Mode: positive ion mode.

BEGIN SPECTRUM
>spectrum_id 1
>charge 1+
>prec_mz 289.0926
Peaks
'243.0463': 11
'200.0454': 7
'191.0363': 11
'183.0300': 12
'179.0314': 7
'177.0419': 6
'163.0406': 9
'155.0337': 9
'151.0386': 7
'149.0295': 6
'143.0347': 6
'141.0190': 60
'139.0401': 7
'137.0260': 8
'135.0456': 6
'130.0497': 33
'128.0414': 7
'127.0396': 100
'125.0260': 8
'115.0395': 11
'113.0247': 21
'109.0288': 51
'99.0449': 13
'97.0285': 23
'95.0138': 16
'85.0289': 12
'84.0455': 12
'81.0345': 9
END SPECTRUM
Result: The ion is C12H17O8+. Observed at 0.4 min.
Peak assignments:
  m/z 81.0345 C5H5O+
  m/z 85.0289 C4H5O2+
  m/z 95.0138 C5H3O2+
  m/z 97.0285 C5H5O2+
  m/z 99.0449 C5H7O2+
  m/z 109.0288 C6H5O2+
  m/z 113.0247 C5H5O3+
  m/z 115.0395 C5H7O3+
  m/z 127.0396 C6H7O3+
  m/z 135.0456 C8H7O2+
  m/z 139.0401 C7H7O3+
  m/z 141.0190 C6H5O4+
  m/z 143.0347 C6H7O4+
  m/z 155.0337 C7H7O4+
  m/z 163.0406 C9H7O3+
  m/z 183.0300 C8H7O5+
  m/z 191.0363 C10H7O4+ (loss of C2H10O4)

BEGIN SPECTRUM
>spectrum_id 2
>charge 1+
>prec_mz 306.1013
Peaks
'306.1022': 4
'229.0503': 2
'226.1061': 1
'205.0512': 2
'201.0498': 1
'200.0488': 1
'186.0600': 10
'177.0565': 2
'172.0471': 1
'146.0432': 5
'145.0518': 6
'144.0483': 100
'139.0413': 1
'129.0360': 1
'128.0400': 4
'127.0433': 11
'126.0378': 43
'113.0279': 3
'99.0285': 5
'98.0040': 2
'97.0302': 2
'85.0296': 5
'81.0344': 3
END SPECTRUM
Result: C12H20NO6S+; most likely C12H19NO6S as [M+H]+. No structure assigned. Observed at 0.4 min.
Peak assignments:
  m/z 85.0296 C4H5O2+
  m/z 126.0378 C6H8NS+
  m/z 144.0483 C6H10NOS+
  m/z 186.0600 C8H12NO2S+
  m/z 306.1022 precursor
Ranked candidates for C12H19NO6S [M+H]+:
  Cc1ncsc1CCOC1OC(CO)C(O)C(O)C1O (in silico), p=21%
  Cc1csc(CCOC2OC(CO)C(O)C(O)C2O)n1, p=3%
  not listed, p=76%

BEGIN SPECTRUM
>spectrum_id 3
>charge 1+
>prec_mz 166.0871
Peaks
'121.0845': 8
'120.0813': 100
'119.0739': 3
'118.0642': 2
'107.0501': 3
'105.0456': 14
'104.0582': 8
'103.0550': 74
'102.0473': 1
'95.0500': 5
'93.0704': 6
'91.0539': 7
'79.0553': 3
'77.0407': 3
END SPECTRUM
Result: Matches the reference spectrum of Phenylalanine. Formula C9H11NO2, ion [M+H]+, structure NC(Cc1ccccc1)C(=O)O. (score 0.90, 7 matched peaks). Observed at 0.5 min.
Peak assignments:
  m/z 79.0553 C6H7+ from *c1ccccc1
  m/z 91.0539 C7H7+ benzyl/tropylium
  m/z 93.0704 C7H9+ from *Cc1ccccc1
  m/z 95.0500 C6H7O+ (loss of C3H5NO)
  m/z 103.0550 C8H7+ (loss of CH5NO2)
  m/z 120.0813 C8H10N+ phenylalanine immonium

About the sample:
Source given for the study: food metagenome
Acquired on: maXis
Material: food
Extract: ethanol-water
Method: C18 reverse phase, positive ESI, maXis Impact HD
Study: GFOP - Food - Plate1-26;28
Keywords: Food, Global FoodOmics, GFOP, Beverage
